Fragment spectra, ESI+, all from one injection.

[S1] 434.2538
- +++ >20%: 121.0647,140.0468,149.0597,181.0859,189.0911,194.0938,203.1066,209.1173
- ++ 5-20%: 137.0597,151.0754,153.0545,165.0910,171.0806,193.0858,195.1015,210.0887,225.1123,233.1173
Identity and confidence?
Ion C24H36NO6+, likely [M+NH4]+ of C24H32O6; structure open. It comes off at 525 s.
Possible structures for C24H32O6 [M+NH4]+ (probability): Magnosalin, COc1cc(OC)c(C2C(C)C(C)C2c2cc(OC)c(OC)cc2OC)cc1OC, p=12%; CCC(C(C)=Cc1cc(OC)c(OC)cc1OC)c1cc(OC)c(OC)cc1OC, p=9%; gamma-Diasarone, CCC1c2c(OC)cc(OC)c(OC)c2C(c2cc(OC)c(OC)cc2OC)C1C, p=3%; none of these, p=76%
Assigned peaks: 121.0647 C8H9O+; 137.0597 C8H9O2+; 140.0468 C7H8O3+•; 149.0597 C9H9O2+; 151.0754 C9H11O2+; 153.0545 C8H9O3+; 165.0910 C10H13O2+; 171.0806 C12H11O+; 181.0859 C10H13O3+; 189.0911 C12H13O2+; 193.0858 C11H13O3+; 194.0938 C11H14O3+•; 195.1015 C11H15O3+; 203.1066 C13H15O2+; 209.1173 C12H17O3+; 225.1123 C12H17O4+; 233.1173 C14H17O3+

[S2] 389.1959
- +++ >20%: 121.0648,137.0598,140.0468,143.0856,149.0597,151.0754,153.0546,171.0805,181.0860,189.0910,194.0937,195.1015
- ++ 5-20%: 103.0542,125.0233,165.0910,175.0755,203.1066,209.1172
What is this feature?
The ion is C22H29O6+. It comes off at 525 s.
Assigned peaks: 103.0542 C8H7+; 121.0648 C8H9O+; 125.0233 C6H5O3+; 137.0598 C8H9O2+; 140.0468 C7H8O3+•; 143.0856 C11H11+; 149.0597 C9H9O2+; 151.0754 C9H11O2+; 153.0546 C8H9O3+; 165.0910 C10H13O2+; 171.0805 C12H11O+; 175.0755 C11H11O2+; 181.0860 C10H13O3+; 189.0910 C12H13O2+; 194.0937 C11H14O3+•; 195.1015 C11H15O3+; 203.1066 C13H15O2+; 209.1172 C12H17O3+

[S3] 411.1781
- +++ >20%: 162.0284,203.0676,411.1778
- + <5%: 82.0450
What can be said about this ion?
The ion is C22H28NaO6+. It comes off at 525 s.
Assigned peaks: 162.0284 C7H7NaO3+•; 203.0676 C10H12NaO3+; 411.1778 C22H28NaO6+ (precursor)

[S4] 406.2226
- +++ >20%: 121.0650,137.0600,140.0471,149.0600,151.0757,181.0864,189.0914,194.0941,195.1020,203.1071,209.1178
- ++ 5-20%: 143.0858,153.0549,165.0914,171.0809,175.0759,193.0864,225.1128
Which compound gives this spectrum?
Ion C22H32NO6+, likely [M+NH4]+ of C22H28O6; structure open. It comes off at 525 s.
Possible structures for C22H28O6 [M+NH4]+ (probability): C=CCc1ccc(OC(C)C(O)c2cc(OC)c(OC)c(OC)c2)c(OC)c1, p=14%; none of these, p=86%
Assigned peaks: 121.0650 C8H9O+; 137.0600 C8H9O2+; 140.0471 C7H8O3+•; 143.0858 C11H11+; 149.0600 C9H9O2+; 151.0757 C9H11O2+; 153.0549 C8H9O3+; 165.0914 C10H13O2+; 171.0809 C12H11O+; 175.0759 C11H11O2+; 181.0864 C10H13O3+; 189.0914 C12H13O2+; 193.0864 C11H13O3+; 194.0941 C11H14O3+•; 195.1020 C11H15O3+; 203.1071 C13H15O2+; 209.1178 C12H17O3+; 225.1128 C12H17O4+

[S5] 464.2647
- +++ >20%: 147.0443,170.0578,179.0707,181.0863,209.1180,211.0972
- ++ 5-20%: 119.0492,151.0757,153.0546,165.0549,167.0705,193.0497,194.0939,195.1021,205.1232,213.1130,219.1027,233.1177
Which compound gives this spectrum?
Ion C25H38NO7+, likely [M+NH4]+ of C25H34O7; structure open. It comes off at 529 s.
Assigned peaks: 119.0492 C8H7O+; 147.0443 C9H7O2+; 151.0757 C9H11O2+; 153.0546 C8H9O3+; 165.0549 C9H9O3+; 167.0705 C9H11O3+; 170.0578 C8H10O4+•; 179.0707 C10H11O3+; 181.0863 C10H13O3+; 193.0497 C10H9O4+; 195.1021 C11H15O3+; 209.1180 C12H17O3+; 211.0972 C11H15O4+; 213.1130 C11H17O4+; 233.1177 C14H17O3+

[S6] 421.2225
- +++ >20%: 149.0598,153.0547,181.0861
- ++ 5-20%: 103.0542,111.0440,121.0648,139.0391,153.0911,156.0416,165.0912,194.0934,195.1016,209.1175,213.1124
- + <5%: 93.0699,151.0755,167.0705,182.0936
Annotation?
Ion C23H33O7+, likely [M+H]+ of C23H32O7; structure open. It comes off at 530 s.
Possible structures for C23H32O7 [M+H]+ (probability): 1,5-bis(3,4,5-trimethoxyphenyl)pentan-3-ol, COc1cc(CCC(O)CCc2cc(OC)c(OC)c(OC)c2)cc(OC)c1OC, p=14%; COc1cc(CCCO)ccc1Oc1cc(CCCO)cc(OC)c1OCCCO, p=7%; COc1cc(CC(C)Oc2c(OC)cc(CCCO)cc2OC)cc(OC)c1OC (in silico), p=3%; none of these, p=76%
Assigned peaks: 93.0699 C7H9+; 103.0542 C8H7+; 111.0440 C6H7O2+; 121.0648 C8H9O+; 139.0391 C7H7O3+; 149.0598 C9H9O2+; 151.0755 C9H11O2+; 153.0547 C8H9O3+; 153.0911 C9H13O2+; 165.0912 C10H13O2+; 167.0705 C9H11O3+; 181.0861 C10H13O3+; 195.1016 C11H15O3+; 209.1175 C12H17O3+; 213.1124 C11H17O4+

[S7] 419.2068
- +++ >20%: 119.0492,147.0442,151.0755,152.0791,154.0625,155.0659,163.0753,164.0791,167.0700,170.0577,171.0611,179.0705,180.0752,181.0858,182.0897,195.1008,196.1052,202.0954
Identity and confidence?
The ion is C23H31O7+. It comes off at 534 s.
Possible structures for C23H30O7 [M+H]+ (probability): CC=Cc1cc(OC)c(OC(CO)Cc2cc(OC)c(OC)c(OC)c2)c(OC)c1, p=14%; C=CCc1cc(OC)c(OC(CO)Cc2cc(OC)c(OC)c(OC)c2)c(OC)c1, p=7%; none of these, p=79%
Assigned peaks: 119.0492 C8H7O+; 147.0442 C9H7O2+; 151.0755 C9H11O2+; 154.0625 C8H10O3+•; 163.0753 C10H11O2+; 167.0700 C9H11O3+; 170.0577 C8H10O4+•; 179.0705 C10H11O3+; 181.0858 C10H13O3+; 195.1008 C11H15O3+

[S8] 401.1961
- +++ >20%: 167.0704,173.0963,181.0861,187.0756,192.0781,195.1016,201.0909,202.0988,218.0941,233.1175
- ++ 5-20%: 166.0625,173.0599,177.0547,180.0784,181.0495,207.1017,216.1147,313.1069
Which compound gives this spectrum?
The ion is C23H29O6+. It comes off at 534 s.
Assigned peaks: 166.0625 C9H10O3+•; 167.0704 C9H11O3+; 173.0599 C11H9O2+; 173.0963 C12H13O+; 177.0547 C10H9O3+; 180.0784 C10H12O3+•; 181.0495 C9H9O4+; 181.0861 C10H13O3+; 187.0756 C12H11O2+; 192.0781 C11H12O3+•; 195.1016 C11H15O3+; 201.0909 C13H13O2+; 202.0988 C13H14O2+•; 207.1017 C12H15O3+; 216.1147 C14H16O2+•; 218.0941 C13H14O3+•; 233.1175 C14H17O3+; 313.1069 C18H17O5+ (C5H12O lost)

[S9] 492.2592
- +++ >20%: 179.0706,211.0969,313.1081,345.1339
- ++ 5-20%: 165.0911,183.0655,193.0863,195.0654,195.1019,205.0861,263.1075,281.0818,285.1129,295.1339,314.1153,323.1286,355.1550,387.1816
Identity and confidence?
Ion C26H38NO8+, likely [M+NH4]+ of C26H34O8; structure open. It comes off at 535 s.
Assigned peaks: 165.0911 C10H13O2+; 179.0706 C10H11O3+; 183.0655 C9H11O4+; 193.0863 C11H13O3+; 195.0654 C10H11O4+; 195.1019 C11H15O3+; 205.0861 C12H13O3+; 211.0969 C11H15O4+; 345.1339 C19H21O6+

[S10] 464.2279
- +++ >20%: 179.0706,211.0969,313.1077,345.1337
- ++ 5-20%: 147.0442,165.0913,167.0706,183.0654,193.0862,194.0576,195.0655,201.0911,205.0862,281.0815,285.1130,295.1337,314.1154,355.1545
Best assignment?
Ion C24H34NO8+, likely [M+NH4]+ of C24H30O8; structure open. It comes off at 535 s.
Assigned peaks: 147.0442 C9H7O2+; 165.0913 C10H13O2+; 167.0706 C9H11O3+; 179.0706 C10H11O3+; 183.0654 C9H11O4+; 193.0862 C11H13O3+; 195.0655 C10H11O4+; 201.0911 C13H13O2+; 205.0862 C12H13O3+; 211.0969 C11H15O4+; 314.1154 C18H18O5+•; 345.1337 C19H21O6+; 355.1545 C21H23O5+

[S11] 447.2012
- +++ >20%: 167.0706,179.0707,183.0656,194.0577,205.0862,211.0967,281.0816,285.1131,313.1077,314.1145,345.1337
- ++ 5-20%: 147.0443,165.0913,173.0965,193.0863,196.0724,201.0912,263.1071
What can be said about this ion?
Ion C24H31O8+, likely [M+H]+ of C24H30O8; structure open. It comes off at 535 s.
Assigned peaks: 147.0443 C9H7O2+; 165.0913 C10H13O2+; 167.0706 C9H11O3+; 173.0965 C12H13O+; 179.0707 C10H11O3+; 183.0656 C9H11O4+; 193.0863 C11H13O3+; 194.0577 C10H10O4+•; 196.0724 C10H12O4+•; 201.0912 C13H13O2+; 205.0862 C12H13O3+; 211.0967 C11H15O4+; 313.1077 C18H17O5+; 314.1145 C18H18O5+•; 345.1337 C19H21O6+

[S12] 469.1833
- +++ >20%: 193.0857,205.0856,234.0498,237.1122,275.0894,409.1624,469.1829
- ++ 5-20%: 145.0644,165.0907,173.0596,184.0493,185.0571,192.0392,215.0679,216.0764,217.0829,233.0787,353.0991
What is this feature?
Ion C24H30NaO8+, likely [M+Na]+ of C24H30O8; structure open. It comes off at 535 s.
Assigned peaks: 145.0644 C10H9O+; 165.0907 C10H13O2+; 173.0596 C11H9O2+; 184.0493 C10H9NaO2+•; 185.0571 C10H10NaO2+; 192.0392 C8H9NaO4+•; 193.0857 C11H13O3+; 205.0856 C12H13O3+; 215.0679 C11H12NaO3+; 216.0764 C11H13NaO3+•; 217.0829 C11H14NaO3+; 233.0787 C11H14NaO4+; 234.0498 C10H11NaO5+•; 237.1122 C13H17O4+; 275.0894 C13H16NaO5+; 353.0991 C18H18NaO6+; 409.1624 C22H26NaO6+ (C2H4O2 lost); 469.1829 C24H30NaO8+ (precursor)

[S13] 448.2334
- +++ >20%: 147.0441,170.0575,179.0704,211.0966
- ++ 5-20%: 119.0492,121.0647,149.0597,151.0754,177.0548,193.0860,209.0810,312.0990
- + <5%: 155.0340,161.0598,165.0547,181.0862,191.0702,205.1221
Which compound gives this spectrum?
Ion C24H34NO7+, likely [M+NH4]+ of C24H30O7; structure open. It comes off at 538 s.
Assigned peaks: 119.0492 C8H7O+; 121.0647 C8H9O+; 147.0441 C9H7O2+; 149.0597 C9H9O2+; 151.0754 C9H11O2+; 170.0575 C8H10O4+•; 177.0548 C10H9O3+; 179.0704 C10H11O3+; 193.0860 C11H13O3+; 209.0810 C11H13O4+; 211.0966 C11H15O4+

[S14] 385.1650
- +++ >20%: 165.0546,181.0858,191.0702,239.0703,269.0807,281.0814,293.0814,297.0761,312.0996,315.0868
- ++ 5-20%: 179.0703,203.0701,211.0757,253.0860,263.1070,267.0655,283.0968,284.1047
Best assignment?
Tentative composition C22H25O6+. It comes off at 538 s.
Assigned peaks: 165.0546 C9H9O3+; 179.0703 C10H11O3+; 181.0858 C10H13O3+; 191.0702 C11H11O3+; 203.0701 C12H11O3+; 211.0757 C14H11O2+; 239.0703 C15H11O3+; 253.0860 C16H13O3+; 263.1070 C18H15O2+; 267.0655 C16H11O4+; 269.0807 C16H13O4+; 281.0814 C17H13O4+; 283.0968 C17H15O4+; 284.1047 C17H16O4+•; 297.0761 C17H13O5+ (C5H12O lost); 312.0996 C18H16O5+•; 315.0868 C17H15O6+ (C5H10 lost)

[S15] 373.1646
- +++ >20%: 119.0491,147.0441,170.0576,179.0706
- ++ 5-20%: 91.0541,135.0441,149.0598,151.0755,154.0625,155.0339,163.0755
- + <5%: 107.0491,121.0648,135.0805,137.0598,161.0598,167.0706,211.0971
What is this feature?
The ion is C21H25O6+. It comes off at 539 s.
Assigned peaks: 91.0541 C7H7+; 107.0491 C7H7O+; 119.0491 C8H7O+; 135.0441 C8H7O2+; 147.0441 C9H7O2+; 149.0598 C9H9O2+; 151.0755 C9H11O2+; 155.0339 C7H7O4+; 163.0755 C10H11O2+; 170.0576 C8H10O4+•; 179.0706 C10H11O3+

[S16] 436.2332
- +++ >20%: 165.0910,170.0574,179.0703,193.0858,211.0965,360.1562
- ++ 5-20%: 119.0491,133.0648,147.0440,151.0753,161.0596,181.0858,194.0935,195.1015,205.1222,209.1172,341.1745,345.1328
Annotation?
Ion C23H34NO7+, likely [M+NH4]+ of C23H30O7; structure open. It comes off at 541 s.
Assigned peaks: 119.0491 C8H7O+; 133.0648 C9H9O+; 147.0440 C9H7O2+; 151.0753 C9H11O2+; 161.0596 C10H9O2+; 165.0910 C10H13O2+; 170.0574 C8H10O4+•; 179.0703 C10H11O3+; 181.0858 C10H13O3+; 193.0858 C11H13O3+; 195.1015 C11H15O3+; 205.1222 C13H17O2+; 209.1172 C12H17O3+; 211.0965 C11H15O4+; 341.1745 C21H25O4+ (C2H9NO3 lost); 360.1562 C20H24O6+•

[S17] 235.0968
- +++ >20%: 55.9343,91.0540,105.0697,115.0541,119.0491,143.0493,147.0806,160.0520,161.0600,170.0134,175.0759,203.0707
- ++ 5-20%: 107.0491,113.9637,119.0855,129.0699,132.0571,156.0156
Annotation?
The ion is C13H15O4+. May be an in-source fragment. It comes off at 543 s.
Assigned peaks: 91.0540 C7H7+; 105.0697 C8H9+; 107.0491 C7H7O+; 115.0541 C9H7+; 119.0491 C8H7O+; 119.0855 C9H11+; 129.0699 C10H9+; 132.0571 C9H8O+•; 143.0493 C10H7O+ (C3H8O3 lost); 147.0806 C10H11O+ (C3H4O3 lost); 160.0520 C10H8O2+•; 161.0600 C10H9O2+ (C3H6O2 lost); 175.0759 C11H11O2+ (C2H4O2 lost); 203.0707 C12H11O3+ (CH4O lost)

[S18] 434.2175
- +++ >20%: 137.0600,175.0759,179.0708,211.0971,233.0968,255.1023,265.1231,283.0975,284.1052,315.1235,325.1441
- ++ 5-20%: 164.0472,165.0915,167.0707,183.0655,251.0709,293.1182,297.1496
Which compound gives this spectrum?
Ion C23H32NO7+, likely [M+NH4]+ of C23H28O7; structure open. It comes off at 544 s.
Assigned peaks: 137.0600 C8H9O2+; 164.0472 C9H8O3+•; 165.0915 C10H13O2+; 167.0707 C9H11O3+; 175.0759 C11H11O2+; 179.0708 C10H11O3+; 183.0655 C9H11O4+; 211.0971 C11H15O4+; 233.0968 C17H13O+; 255.1023 C16H15O3+; 325.1441 C20H21O4+

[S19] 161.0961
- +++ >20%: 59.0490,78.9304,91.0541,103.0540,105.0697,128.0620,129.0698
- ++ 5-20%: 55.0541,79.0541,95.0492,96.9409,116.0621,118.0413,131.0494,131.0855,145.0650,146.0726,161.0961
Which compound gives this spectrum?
The ion is C11H13O+. It comes off at 545 s.
Assigned peaks: 55.0541 C4H7+; 59.0490 C3H7O+; 79.0541 C6H7+ (C5H6O lost); 91.0541 C7H7+ (C4H6O lost); 95.0492 C6H7O+ (C5H6 lost); 103.0540 C8H7+ (C3H6O lost); 105.0697 C8H9+ (C3H4O lost); 118.0413 C8H6O+•; 128.0620 C10H8+•; 129.0698 C10H9+ (CH4O lost); 131.0494 C9H7O+ (C2H6 lost); 131.0855 C10H11+ (CH2O lost); 145.0650 C10H9O+ (CH4 lost); 146.0726 C10H10O+•; 161.0961 C11H13O+ (precursor)

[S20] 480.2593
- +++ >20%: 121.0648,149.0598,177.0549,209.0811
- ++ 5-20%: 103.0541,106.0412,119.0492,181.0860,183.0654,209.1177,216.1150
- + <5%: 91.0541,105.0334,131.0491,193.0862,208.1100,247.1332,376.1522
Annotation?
Ion C25H38NO8+, likely [M+NH4]+ of C25H34O8; structure open. It comes off at 547 s.
Assigned peaks: 103.0541 C8H7+; 119.0492 C8H7O+; 121.0648 C8H9O+; 131.0491 C9H7O+; 149.0598 C9H9O2+; 177.0549 C10H9O3+; 181.0860 C10H13O3+; 183.0654 C9H11O4+; 193.0862 C11H13O3+; 209.0811 C11H13O4+; 209.1177 C12H17O3+; 247.1332 C15H19O3+

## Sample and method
Species: Piper
MS platform: Orbitrap ID-X
Preparation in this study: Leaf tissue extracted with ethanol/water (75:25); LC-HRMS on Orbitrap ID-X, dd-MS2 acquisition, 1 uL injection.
Sample: extract: ethanol/water 75:25; material: leaf; method: LC-HRMS Orbitrap ID-X, dd-MS2, 1 uL injection
Study: Piper Plants LC-HRMS Screening
Tags: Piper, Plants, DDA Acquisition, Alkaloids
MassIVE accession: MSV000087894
